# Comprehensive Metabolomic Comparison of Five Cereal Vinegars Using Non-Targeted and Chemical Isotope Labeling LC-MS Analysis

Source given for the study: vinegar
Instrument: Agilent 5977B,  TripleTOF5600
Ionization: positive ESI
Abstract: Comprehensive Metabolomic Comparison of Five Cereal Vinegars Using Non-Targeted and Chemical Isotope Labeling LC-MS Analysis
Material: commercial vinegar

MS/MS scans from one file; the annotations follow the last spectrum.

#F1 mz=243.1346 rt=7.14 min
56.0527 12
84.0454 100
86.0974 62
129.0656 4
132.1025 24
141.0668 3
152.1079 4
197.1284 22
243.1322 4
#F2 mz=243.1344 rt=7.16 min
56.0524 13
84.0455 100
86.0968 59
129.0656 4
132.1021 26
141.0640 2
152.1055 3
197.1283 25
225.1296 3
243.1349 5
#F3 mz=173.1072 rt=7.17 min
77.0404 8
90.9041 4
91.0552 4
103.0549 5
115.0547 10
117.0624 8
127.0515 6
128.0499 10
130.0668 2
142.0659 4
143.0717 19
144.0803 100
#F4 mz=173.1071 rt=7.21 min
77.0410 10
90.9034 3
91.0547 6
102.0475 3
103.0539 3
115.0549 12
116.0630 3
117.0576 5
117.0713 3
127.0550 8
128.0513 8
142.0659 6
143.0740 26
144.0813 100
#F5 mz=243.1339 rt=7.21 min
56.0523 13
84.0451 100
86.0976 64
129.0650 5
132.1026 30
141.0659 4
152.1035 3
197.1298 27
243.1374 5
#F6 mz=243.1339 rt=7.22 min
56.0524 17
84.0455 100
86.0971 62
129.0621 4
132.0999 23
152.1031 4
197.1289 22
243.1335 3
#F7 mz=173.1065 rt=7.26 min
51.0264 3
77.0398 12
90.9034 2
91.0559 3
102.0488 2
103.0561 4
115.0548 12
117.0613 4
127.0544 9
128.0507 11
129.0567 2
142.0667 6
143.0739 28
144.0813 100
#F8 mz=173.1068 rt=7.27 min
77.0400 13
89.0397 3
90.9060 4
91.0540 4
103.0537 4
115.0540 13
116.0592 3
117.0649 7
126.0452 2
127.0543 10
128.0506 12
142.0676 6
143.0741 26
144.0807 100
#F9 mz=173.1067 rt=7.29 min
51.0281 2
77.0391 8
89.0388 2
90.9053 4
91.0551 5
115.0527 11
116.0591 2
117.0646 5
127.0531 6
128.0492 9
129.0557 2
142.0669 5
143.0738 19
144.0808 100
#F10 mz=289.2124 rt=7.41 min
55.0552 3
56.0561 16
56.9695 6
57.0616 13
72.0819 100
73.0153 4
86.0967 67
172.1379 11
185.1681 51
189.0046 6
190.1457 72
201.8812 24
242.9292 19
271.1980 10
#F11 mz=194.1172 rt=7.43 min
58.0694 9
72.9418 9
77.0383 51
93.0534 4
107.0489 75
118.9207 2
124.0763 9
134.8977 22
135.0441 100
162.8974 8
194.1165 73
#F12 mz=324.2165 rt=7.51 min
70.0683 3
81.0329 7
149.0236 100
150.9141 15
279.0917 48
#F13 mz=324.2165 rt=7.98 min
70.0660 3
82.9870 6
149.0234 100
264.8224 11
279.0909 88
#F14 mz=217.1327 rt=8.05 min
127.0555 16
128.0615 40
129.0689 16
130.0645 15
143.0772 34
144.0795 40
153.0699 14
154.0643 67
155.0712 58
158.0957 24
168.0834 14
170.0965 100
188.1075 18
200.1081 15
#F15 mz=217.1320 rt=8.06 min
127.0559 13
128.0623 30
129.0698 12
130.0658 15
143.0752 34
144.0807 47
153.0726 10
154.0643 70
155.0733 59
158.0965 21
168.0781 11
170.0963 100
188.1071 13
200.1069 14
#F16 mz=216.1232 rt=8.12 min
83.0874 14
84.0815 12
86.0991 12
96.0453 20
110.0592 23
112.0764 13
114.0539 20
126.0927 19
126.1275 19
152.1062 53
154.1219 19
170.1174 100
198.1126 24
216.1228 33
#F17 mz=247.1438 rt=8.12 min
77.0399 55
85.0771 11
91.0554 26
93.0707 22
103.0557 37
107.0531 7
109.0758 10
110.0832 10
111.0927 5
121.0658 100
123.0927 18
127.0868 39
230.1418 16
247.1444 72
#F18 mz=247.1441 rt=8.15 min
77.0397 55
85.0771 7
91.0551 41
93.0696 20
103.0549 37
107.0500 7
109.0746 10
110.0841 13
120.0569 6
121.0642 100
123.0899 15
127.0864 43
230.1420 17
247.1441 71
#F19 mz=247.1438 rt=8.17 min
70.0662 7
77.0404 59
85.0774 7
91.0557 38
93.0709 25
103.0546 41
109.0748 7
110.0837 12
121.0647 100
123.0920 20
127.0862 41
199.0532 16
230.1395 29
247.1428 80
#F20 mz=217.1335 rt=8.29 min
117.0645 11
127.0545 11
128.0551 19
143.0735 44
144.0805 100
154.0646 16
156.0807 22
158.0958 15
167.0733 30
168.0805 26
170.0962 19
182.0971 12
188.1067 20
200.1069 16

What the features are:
F1 (243.1346): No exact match. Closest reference: Pyroglutamylvaline, CC(C)C(NC(=O)C1CCC(=O)N1)C(=O)O ([M+H]+ 229.1183), shifted by +14.0157 (+CH2). Ion C11H19N2O4+, neutral C11H18N2O4. Most simply one more CH2 (methylated form or homolog), position undetermined. The formula is firmer than the structure.
Fragment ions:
m/z 84.0454 C4H6NO+
m/z 86.0974 C5H12N+
m/z 129.0656 C5H9N2O2+
m/z 132.1025 C6H14NO2+
m/z 152.1079 C9H14NO+ (C2H5NO3 lost)
m/z 197.1284 C10H17N2O2+ (CH2O2 lost)
m/z 243.1322 C11H19N2O4+ (precursor)
F2 (243.1344): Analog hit: Pyroglutamylvaline | CC(C)C(NC(=O)C1CCC(=O)N1)C(=O)O | [M+H]+ | delta +14.0157 | +CH2. Formula C11H18N2O4, [M+H]+. Probably one more CH2 (methylated form or homolog); the site is not known. The link is tentative.
Fragment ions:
m/z 84.0455 C4H6NO+
m/z 86.0968 C5H12N+
m/z 129.0656 C5H9N2O2+
m/z 132.1021 C6H14NO2+
m/z 197.1283 C10H17N2O2+ (CH2O2 lost)
m/z 243.1349 C11H19N2O4+ (precursor)
F3 (173.1072): Composition C11H13N2+; not identified further. Likely class: Indoles and derivatives.
Fragment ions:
m/z 91.0552 C7H7+ (C4H6N2 lost)
m/z 103.0549 C8H7+ (C3H6N2 lost)
m/z 115.0547 C9H7+ (C2H6N2 lost)
m/z 128.0499 C9H6N+ (C2H7N lost)
m/z 142.0659 C10H8N+ (CH5N lost)
m/z 144.0803 C10H10N+ (CH3N lost)
F4 (173.1071): Composition C11H13N2+; not identified further. Likely class: Indoles and derivatives.
Fragment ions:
m/z 91.0547 C7H7+ (C4H6N2 lost)
m/z 115.0549 C9H7+ (C2H6N2 lost)
m/z 127.0550 C10H7+ (CH6N2 lost)
m/z 142.0659 C10H8N+ (CH5N lost)
m/z 143.0740 C10H9N+•
m/z 144.0813 C10H10N+ (CH3N lost)
F5 (243.1339): Composition C11H19N2O4+; not identified further. Likely class: Carboxylic acids and derivatives.
Fragment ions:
m/z 84.0451 C4H6NO+
m/z 86.0976 C5H12N+
m/z 129.0650 C5H9N2O2+
m/z 132.1026 C6H14NO2+
m/z 197.1298 C10H17N2O2+ (CH2O2 lost)
F6 (243.1339): Composition C11H19N2O4+; not identified further. Likely class: Carboxylic acids and derivatives.
Fragment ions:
m/z 84.0455 C4H6NO+
m/z 86.0971 C5H12N+
m/z 197.1289 C10H17N2O2+ (CH2O2 lost)
m/z 243.1335 C11H19N2O4+ (precursor)
F7 (173.1065): Composition C11H13N2+; not identified further. Likely class: Indoles and derivatives.
Fragment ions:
m/z 77.0398 C6H5+ (C5H8N2 lost)
m/z 115.0548 C9H7+ (C2H6N2 lost)
m/z 127.0544 C10H7+ (CH6N2 lost)
m/z 128.0507 C9H6N+ (C2H7N lost)
m/z 143.0739 C10H9N+•
m/z 144.0813 C10H10N+ (CH3N lost)
F8 (173.1068): Composition C11H13N2+; not identified further. Likely class: Indoles and derivatives.
Fragment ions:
m/z 91.0540 C7H7+ (C4H6N2 lost)
m/z 115.0540 C9H7+ (C2H6N2 lost)
m/z 127.0543 C10H7+ (CH6N2 lost)
m/z 128.0506 C9H6N+ (C2H7N lost)
m/z 143.0741 C10H9N+•
m/z 144.0807 C10H10N+ (CH3N lost)
F9 (173.1067): Composition C11H13N2+; not identified further. Likely class: Indoles and derivatives.
Fragment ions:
m/z 77.0391 C6H5+ (C5H8N2 lost)
m/z 91.0551 C7H7+ (C4H6N2 lost)
m/z 128.0492 C9H6N+ (C2H7N lost)
m/z 143.0738 C10H9N+•
m/z 144.0808 C10H10N+ (CH3N lost)
F10 (289.2124): Likely formula C14H28N2O4 ([M+H]+, ion C14H29N2O4+). Likely class: Carboxylic acids and derivatives.
Fragment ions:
m/z 72.0819 C4H10N+
m/z 86.0967 C5H12N+
m/z 190.1457 C12H18N2+•
F11 (194.1172): Composition C11H16NO2+; not identified further.
Fragment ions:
m/z 77.0383 C6H5+
m/z 107.0489 C7H7O+ (C4H9NO lost)
m/z 124.0763 C7H10NO+ (C4H6O lost)
m/z 135.0441 C8H7O2+ (C3H9N lost)
m/z 194.1165 C11H16NO2+ (precursor)
F12 (324.2165): Composition C18H30NO4+; not identified further. Likely class: Benzene and substituted derivatives.
Fragment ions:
m/z 81.0329 C5H5O+
m/z 149.0236 C8H5O3+
F13 (324.2165): Composition C18H30NO4+; not identified further. Likely class: Benzene and substituted derivatives.
Fragment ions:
m/z 149.0234 C8H5O3+
F14 (217.1327): Likely formula C13H16N2O ([M+H]+, ion C13H17N2O+).
Fragment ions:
m/z 127.0555 C10H7+ (C3H10N2O lost)
m/z 128.0615 C10H8+•
m/z 129.0689 C10H9+ (C3H8N2O lost)
m/z 130.0645 C9H8N+ (C4H9NO lost)
m/z 153.0699 C12H9+ (CH8N2O lost)
m/z 154.0643 C11H8N+ (C2H9NO lost)
m/z 158.0957 C11H12N+ (C2H5NO lost)
m/z 170.0965 C12H12N+ (CH5NO lost)
m/z 188.1075 C12H14NO+ (CH3N lost)
m/z 200.1081 C13H14NO+ (NH3 lost)
F15 (217.1320): Likely formula C13H16N2O ([M+H]+, ion C13H17N2O+).
Fragment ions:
m/z 128.0623 C10H8+•
m/z 129.0698 C10H9+ (C3H8N2O lost)
m/z 130.0658 C9H8N+ (C4H9NO lost)
m/z 144.0807 C10H10N+ (C3H7NO lost)
m/z 154.0643 C11H8N+ (C2H9NO lost)
m/z 155.0733 C11H9N+•
m/z 158.0965 C11H12N+ (C2H5NO lost)
m/z 170.0963 C12H12N+ (CH5NO lost)
m/z 188.1071 C12H14NO+ (CH3N lost)
m/z 200.1069 C13H14NO+ (NH3 lost)
F16 (216.1232): Composition C10H18NO4+; not identified further.
Fragment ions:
m/z 84.0815 C5H10N+
m/z 96.0453 C5H6NO+
m/z 110.0592 C6H8NO+
m/z 112.0764 C6H10NO+
m/z 126.0927 C7H12NO+ (C3H6O3 lost)
m/z 126.1275 C8H16N+ (C2H2O4 lost)
m/z 152.1062 C9H14NO+ (CH2O2 + H2O lost)
m/z 154.1219 C9H16NO+ (CH2O3 lost)
m/z 170.1174 C9H16NO2+ (CH2O2 lost)
m/z 198.1126 C10H16NO3+ (H2O lost)
m/z 216.1228 C10H18NO4+ (precursor)
F17 (247.1438): Composition C14H19N2O2+; not identified further.
Fragment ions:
m/z 77.0399 C6H5+
m/z 85.0771 C4H9N2+
m/z 91.0554 C7H7+
m/z 93.0707 C7H9+
m/z 109.0758 C6H9N2+
m/z 111.0927 C6H11N2+
m/z 121.0658 C8H9O+
m/z 123.0927 C7H11N2+
m/z 127.0868 C6H11N2O+
m/z 230.1418 C14H18N2O+•
m/z 247.1444 C14H19N2O2+ (precursor)
F18 (247.1441): Composition C14H19N2O2+; not identified further.
Fragment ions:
m/z 77.0397 C6H5+
m/z 85.0771 C4H9N2+
m/z 91.0551 C7H7+
m/z 93.0696 C7H9+
m/z 103.0549 C8H7+
m/z 107.0500 C7H7O+
m/z 121.0642 C8H9O+
m/z 127.0864 C6H11N2O+
m/z 230.1420 C14H18N2O+•
m/z 247.1441 C14H19N2O2+ (precursor)
F19 (247.1438): Composition C14H19N2O2+; not identified further.
Fragment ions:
m/z 70.0662 C4H8N+
m/z 93.0709 C7H9+
m/z 103.0546 C8H7+
m/z 121.0647 C8H9O+
m/z 123.0920 C7H11N2+
m/z 127.0862 C6H11N2O+
m/z 247.1428 C14H19N2O2+ (precursor)
F20 (217.1335): Composition C13H17N2O+; not identified further.
Fragment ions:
m/z 127.0545 C10H7+ (C3H10N2O lost)
m/z 143.0735 C10H9N+•
m/z 144.0805 C10H10N+ (C3H7NO lost)
m/z 154.0646 C11H8N+ (C2H9NO lost)
m/z 156.0807 C11H10N+ (C2H7NO lost)
m/z 158.0958 C11H12N+ (C2H5NO lost)
m/z 167.0733 C12H9N+•
m/z 168.0805 C12H10N+ (CH7NO lost)
m/z 170.0962 C12H12N+ (CH5NO lost)
m/z 182.0971 C13H12N+ (H2O + NH3 lost)
m/z 188.1067 C12H14NO+ (CH3N lost)
m/z 200.1069 C13H14NO+ (NH3 lost)
